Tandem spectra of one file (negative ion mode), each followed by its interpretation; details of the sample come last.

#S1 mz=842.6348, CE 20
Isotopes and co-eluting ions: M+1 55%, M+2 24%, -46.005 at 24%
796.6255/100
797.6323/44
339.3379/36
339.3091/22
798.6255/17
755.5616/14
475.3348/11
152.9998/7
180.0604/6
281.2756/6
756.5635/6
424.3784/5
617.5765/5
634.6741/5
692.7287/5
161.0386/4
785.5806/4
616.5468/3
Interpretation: Composition C47H88NO11-; not identified further. tR 4.9 min.
Annotated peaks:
339.3091 = C25H39-
424.3784 = C26H50NO3-
617.5765 = C37H77O6-
755.5616 = C43H79O10-
796.6255 = C46H86NO9-

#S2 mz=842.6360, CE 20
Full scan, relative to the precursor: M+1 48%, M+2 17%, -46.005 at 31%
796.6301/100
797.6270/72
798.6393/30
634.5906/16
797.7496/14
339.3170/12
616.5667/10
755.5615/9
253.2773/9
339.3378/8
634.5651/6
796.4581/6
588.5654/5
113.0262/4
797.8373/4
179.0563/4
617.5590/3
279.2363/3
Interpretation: Composition C47H88NO11-; not identified further. Class: Sphingolipids. tR 5.0 min.
Annotated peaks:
588.5654 = C39H74NO2-
616.5667 = C40H74NO3-
634.5651 = C36H76NO7-
634.5906 = C44H76NO-
755.5615 = C43H79O10-
796.6301 = C46H86NO9-
798.6393 = C46H88NO9-

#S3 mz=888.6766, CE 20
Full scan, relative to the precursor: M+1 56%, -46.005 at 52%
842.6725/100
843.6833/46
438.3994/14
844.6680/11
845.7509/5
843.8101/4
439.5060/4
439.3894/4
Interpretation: Composition C49H94NO12-; not identified further. Class: Sphingolipids. tR 5.3 min.
Annotated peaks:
438.3994 = C27H52NO3-
842.6725 = C48H92NO10-

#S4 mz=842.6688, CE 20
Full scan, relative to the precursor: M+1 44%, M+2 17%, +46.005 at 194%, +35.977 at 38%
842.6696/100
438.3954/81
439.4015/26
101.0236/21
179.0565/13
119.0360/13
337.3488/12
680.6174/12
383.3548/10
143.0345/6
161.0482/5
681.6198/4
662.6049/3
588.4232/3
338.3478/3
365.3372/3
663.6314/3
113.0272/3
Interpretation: [M-H]- of HexCer 42:1;O4, C48H93NO10. tR 5.3 min.
Annotated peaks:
101.0236 = C4H5O3-
119.0360 = C4H7O4-
143.0345 = C6H7O4-
179.0565 = C6H11O6-
337.3488 = C23H45O-
383.3548 = C24H47O3-
438.3954 = C27H52NO3-
680.6174 = C42H82NO5-
842.6696 = C48H92NO10- precursor

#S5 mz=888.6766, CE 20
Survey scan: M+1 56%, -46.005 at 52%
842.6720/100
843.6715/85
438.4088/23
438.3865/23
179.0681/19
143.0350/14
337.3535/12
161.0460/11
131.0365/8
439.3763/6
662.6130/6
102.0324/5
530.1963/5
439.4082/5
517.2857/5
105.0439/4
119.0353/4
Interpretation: Composition C49H94NO12-; not identified further. Class: Sphingolipids. tR 5.3 min.
Annotated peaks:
119.0353 = C4H7O4-
131.0365 = C5H7O4-
143.0350 = C6H7O4-
161.0460 = C6H9O5-
438.4088 = C31H52N-
439.3763 = C27H51O4-
662.6130 = C42H80NO4-
842.6720 = C48H92NO10-

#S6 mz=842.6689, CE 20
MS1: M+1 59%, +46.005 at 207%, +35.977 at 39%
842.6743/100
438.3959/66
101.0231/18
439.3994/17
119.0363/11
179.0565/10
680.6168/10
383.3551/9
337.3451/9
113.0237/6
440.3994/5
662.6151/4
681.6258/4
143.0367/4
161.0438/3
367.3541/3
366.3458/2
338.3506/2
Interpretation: [M-H]- of HexCer 42:1;O4, C48H93NO10. tR 5.3 min.
Annotated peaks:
101.0231 = C4H5O3-
113.0237 = C5H5O3-
119.0363 = C4H7O4-
143.0367 = C6H7O4-
161.0438 = C6H9O5-
179.0565 = C6H11O6-
337.3451 = C23H45O-
367.3541 = C24H47O2-
383.3551 = C24H47O3-
438.3959 = C27H52NO3-
662.6151 = C42H80NO4-
680.6168 = C42H82NO5-
842.6743 = C48H92NO10- precursor

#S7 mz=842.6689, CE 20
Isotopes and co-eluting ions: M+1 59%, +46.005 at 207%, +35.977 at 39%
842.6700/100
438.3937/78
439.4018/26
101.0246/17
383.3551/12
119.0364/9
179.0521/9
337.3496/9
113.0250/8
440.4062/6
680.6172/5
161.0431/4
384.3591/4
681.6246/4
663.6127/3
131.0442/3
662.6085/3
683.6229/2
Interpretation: [M-H]- of HexCer 42:1;O4, C48H93NO10. tR 5.3 min.
Annotated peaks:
101.0246 = C4H5O3-
113.0250 = C5H5O3-
119.0364 = C4H7O4-
179.0521 = C13H7O-
337.3496 = C23H45O-
383.3551 = C24H47O3-
438.3937 = C27H52NO3-
680.6172 = C42H82NO5-
681.6246 = C46H81O3-
842.6700 = C48H92NO10- precursor

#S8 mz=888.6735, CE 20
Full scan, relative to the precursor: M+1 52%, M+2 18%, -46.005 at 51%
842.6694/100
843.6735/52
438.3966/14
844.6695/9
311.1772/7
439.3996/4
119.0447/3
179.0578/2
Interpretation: Composition C49H94NO12-; not identified further. Class: Sphingolipids. tR 5.3 min.
Annotated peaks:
311.1772 = C24H23-
438.3966 = C27H52NO3-
842.6694 = C48H92NO10-

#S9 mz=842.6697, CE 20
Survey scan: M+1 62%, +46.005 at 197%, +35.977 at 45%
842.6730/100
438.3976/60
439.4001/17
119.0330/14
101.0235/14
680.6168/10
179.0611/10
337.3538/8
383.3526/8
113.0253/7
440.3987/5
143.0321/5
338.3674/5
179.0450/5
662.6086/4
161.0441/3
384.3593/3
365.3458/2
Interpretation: [M-H]- of HexCer 42:1;O4, C48H93NO10. tR 5.3 min.
Annotated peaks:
101.0235 = C4H5O3-
113.0253 = C5H5O3-
161.0441 = C6H9O5-
383.3526 = C24H47O3-
438.3976 = C27H52NO3-
662.6086 = C42H80NO4-
680.6168 = C42H82NO5-
842.6730 = C48H92NO10- precursor

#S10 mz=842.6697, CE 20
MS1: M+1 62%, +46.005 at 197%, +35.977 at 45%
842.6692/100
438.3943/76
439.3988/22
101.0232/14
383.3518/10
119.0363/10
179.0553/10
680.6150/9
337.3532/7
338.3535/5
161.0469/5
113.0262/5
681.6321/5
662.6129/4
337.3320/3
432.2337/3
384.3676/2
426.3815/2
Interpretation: [M-H]- of HexCer 42:1;O4, C48H93NO10. tR 5.3 min.
Annotated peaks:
101.0232 = C4H5O3-
119.0363 = C4H7O4-
161.0469 = C6H9O5-
179.0553 = C6H11O6-
383.3518 = C24H47O3-
438.3943 = C27H52NO3-
662.6129 = C42H80NO4-
680.6150 = C42H82NO5-
681.6321 = C43H85O5-
842.6692 = C48H92NO10- precursor

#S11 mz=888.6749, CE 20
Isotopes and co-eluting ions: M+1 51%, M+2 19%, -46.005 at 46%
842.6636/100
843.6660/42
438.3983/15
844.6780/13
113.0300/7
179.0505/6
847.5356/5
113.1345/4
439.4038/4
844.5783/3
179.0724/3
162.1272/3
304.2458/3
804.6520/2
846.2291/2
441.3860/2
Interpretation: Composition C49H94NO12-; not identified further. Class: Sphingolipids. tR 5.3 min.
Annotated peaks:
113.1345 = C8H17-
179.0505 = C13H7O-
438.3983 = C27H52NO3-
842.6636 = C48H92NO10-
844.6780 = C48H94NO10-

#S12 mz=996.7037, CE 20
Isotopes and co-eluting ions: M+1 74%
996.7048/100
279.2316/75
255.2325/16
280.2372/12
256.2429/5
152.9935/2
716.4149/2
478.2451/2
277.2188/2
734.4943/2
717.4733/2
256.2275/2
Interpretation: Unassigned. tR 5.4 min.

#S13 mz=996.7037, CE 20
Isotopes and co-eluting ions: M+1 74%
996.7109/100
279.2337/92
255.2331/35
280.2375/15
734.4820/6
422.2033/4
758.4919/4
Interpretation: No confident match or formula. tR 5.4 min.

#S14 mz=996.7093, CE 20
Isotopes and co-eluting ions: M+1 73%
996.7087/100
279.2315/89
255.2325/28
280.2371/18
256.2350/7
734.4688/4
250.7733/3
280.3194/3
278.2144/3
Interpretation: Not annotated. tR 5.6 min.

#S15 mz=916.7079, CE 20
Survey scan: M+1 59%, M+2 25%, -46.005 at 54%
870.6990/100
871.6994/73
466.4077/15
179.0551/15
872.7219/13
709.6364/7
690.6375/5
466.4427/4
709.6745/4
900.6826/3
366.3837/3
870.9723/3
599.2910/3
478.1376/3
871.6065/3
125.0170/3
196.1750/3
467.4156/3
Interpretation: Composition C51H98NO12-; not identified further. tR 5.7 min.
Annotated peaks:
179.0551 = C6H11O6-
466.4077 = C32H52NO-
690.6375 = C44H84NO4-
709.6364 = C44H85O6-
870.6990 = C50H96NO10-
872.7219 = C50H98NO10-

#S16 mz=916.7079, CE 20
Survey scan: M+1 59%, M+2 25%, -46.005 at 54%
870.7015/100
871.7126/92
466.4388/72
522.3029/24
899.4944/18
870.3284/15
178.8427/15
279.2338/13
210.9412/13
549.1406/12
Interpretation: Composition C51H98NO12-; not identified further. tR 5.7 min.
Annotated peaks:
279.2338 = C18H31O2-
466.4388 = C33H56N-
870.7015 = C50H96NO10-

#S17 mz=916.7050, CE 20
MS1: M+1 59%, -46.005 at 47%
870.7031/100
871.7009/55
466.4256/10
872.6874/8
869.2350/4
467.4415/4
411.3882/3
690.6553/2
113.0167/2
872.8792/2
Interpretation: Composition C51H98NO12-; not identified further. Class: Sphingolipids. tR 5.7 min.
Annotated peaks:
466.4256 = C29H56NO3-
870.7031 = C50H96NO10-
872.6874 = C49H94NO11-

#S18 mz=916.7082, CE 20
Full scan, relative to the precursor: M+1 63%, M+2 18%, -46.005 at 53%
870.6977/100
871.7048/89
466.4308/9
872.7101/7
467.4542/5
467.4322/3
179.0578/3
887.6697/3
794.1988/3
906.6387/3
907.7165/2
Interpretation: C50H97NO10, [M+HCOO]-: HexCer 44:1;O4 or an isomer (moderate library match). Class: hexosylceramide. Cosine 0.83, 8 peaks. tR 5.8 min.
Annotated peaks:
179.0578 = C6H11O6-
870.6977 = C50H96NO10-

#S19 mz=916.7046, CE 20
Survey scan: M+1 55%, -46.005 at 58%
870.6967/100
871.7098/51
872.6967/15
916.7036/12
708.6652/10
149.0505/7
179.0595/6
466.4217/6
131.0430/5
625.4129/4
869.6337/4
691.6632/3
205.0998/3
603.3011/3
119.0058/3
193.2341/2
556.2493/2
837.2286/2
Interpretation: Composition C51H98NO12-; not identified further. Class: Sphingolipids. tR 5.8 min.
Annotated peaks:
466.4217 = C29H56NO3-
708.6652 = C48H86NO2-
870.6967 = C50H96NO10-
916.7036 = C51H98NO12- precursor

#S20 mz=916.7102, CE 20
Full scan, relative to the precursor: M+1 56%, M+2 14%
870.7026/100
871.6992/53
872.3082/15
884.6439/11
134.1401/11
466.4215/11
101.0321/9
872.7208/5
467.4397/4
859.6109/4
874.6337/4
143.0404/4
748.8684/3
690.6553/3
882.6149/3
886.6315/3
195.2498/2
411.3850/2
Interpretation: C50H97NO10, [M+HCOO]-: HexCer 44:1;O4 or an isomer (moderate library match). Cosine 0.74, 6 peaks. tR 5.8 min.
Annotated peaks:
411.3850 = C26H51O3-
466.4215 = C29H56NO3-
870.7026 = C50H96NO10-
872.7208 = C50H98NO10-

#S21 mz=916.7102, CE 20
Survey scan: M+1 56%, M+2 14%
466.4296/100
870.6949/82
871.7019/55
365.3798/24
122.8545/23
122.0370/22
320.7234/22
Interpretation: Composition C51H98NO12-; not identified further. Class: Sphingolipids. tR 5.8 min.
Annotated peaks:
365.3798 = C25H49O-
466.4296 = C29H56NO3-
870.6949 = C50H96NO10-

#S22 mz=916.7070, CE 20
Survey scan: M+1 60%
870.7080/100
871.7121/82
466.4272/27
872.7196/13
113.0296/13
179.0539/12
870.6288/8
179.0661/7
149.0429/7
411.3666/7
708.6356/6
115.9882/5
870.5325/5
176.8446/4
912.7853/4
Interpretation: Composition C51H98NO12-; not identified further. Class: Sphingolipids. tR 5.8 min.
Annotated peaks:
179.0539 = C6H11O6-
411.3666 = C29H47O-
466.4272 = C29H56NO3-
870.7080 = C50H96NO10-
872.7196 = C50H98NO10-

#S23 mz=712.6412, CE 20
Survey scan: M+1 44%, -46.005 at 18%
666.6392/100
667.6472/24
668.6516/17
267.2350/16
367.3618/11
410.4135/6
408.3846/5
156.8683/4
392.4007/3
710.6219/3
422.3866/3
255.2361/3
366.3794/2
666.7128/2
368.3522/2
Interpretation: Composition C43H86NO6-; not identified further. tR 6.1 min.
Annotated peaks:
267.2350 = C17H31O2-
367.3618 = C24H47O2-
408.3846 = C26H50NO2-
666.6392 = C42H84NO4-
668.6516 = C42H86NO4-

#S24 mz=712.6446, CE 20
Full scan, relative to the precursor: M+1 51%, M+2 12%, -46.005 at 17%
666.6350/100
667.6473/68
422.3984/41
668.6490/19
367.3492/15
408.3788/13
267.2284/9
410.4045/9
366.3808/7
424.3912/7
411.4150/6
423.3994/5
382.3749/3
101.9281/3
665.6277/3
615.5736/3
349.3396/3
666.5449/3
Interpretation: Composition C43H86NO6-; not identified further. Class: Sphingolipids. tR 6.1 min.
Annotated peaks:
410.4045 = C26H52NO2-
422.3984 = C27H52NO2-
666.6350 = C42H84NO4-

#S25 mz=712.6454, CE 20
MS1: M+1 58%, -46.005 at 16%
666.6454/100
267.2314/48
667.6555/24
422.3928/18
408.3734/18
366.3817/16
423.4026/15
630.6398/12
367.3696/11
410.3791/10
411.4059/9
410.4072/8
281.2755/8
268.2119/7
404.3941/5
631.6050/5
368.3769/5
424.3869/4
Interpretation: Composition C43H86NO6-; not identified further. Class: Sphingolipids. tR 6.1 min.
Annotated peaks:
267.2314 = C17H31O2-
631.6050 = C42H79O3-
666.6454 = C42H84NO4-

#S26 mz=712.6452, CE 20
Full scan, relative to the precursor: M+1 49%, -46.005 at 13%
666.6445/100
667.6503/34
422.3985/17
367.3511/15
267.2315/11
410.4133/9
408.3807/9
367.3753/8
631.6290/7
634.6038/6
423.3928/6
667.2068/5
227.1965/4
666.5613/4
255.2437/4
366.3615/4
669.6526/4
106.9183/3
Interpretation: Composition C43H86NO6-; not identified further. Class: Sphingolipids. tR 6.1 min.
Annotated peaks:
267.2315 = C17H31O2-
408.3807 = C26H50NO2-
422.3985 = C27H52NO2-
666.6445 = C42H84NO4-

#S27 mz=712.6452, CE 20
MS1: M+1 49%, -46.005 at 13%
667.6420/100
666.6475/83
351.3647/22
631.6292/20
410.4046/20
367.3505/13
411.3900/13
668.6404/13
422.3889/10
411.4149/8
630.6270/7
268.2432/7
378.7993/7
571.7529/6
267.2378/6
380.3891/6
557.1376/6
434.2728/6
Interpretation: Composition C43H86NO6-; not identified further. Class: Sphingolipids. tR 6.1 min.
Annotated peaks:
351.3647 = C24H47O-
380.3891 = C25H50NO-
410.4046 = C26H52NO2-
666.6475 = C42H84NO4-

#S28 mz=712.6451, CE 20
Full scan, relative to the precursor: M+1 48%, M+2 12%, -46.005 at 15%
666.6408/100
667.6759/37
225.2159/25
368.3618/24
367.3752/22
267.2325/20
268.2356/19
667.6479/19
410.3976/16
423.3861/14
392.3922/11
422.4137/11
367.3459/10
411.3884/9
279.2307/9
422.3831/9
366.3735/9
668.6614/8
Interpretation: Composition C43H86NO6-; not identified further. Class: Sphingolipids. tR 6.1 min.
Annotated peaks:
267.2325 = C17H31O2-
279.2307 = C18H31O2-
366.3735 = C24H48NO-
392.3922 = C26H50NO-
410.3976 = C26H52NO2-
411.3884 = C26H51O3-
423.3861 = C27H51O3-
666.6408 = C42H84NO4-
668.6614 = C42H86NO4-

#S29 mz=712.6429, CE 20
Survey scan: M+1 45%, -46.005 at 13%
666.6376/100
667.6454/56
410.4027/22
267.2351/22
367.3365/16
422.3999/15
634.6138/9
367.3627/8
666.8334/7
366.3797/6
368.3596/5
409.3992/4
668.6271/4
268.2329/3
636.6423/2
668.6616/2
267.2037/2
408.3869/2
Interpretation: Composition C43H86NO6-; not identified further. Class: Sphingolipids. tR 6.1 min.
Annotated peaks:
267.2351 = C17H31O2-
367.3365 = C27H43-
410.4027 = C26H52NO2-
422.3999 = C27H52NO2-
634.6138 = C41H80NO3-
666.6376 = C42H84NO4-

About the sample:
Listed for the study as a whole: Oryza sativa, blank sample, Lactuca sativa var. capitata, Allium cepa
Instrument: Waters Xevo G2 Q-Tof
This injection: organism: Zingiber officinale; tissue: rhizome
Data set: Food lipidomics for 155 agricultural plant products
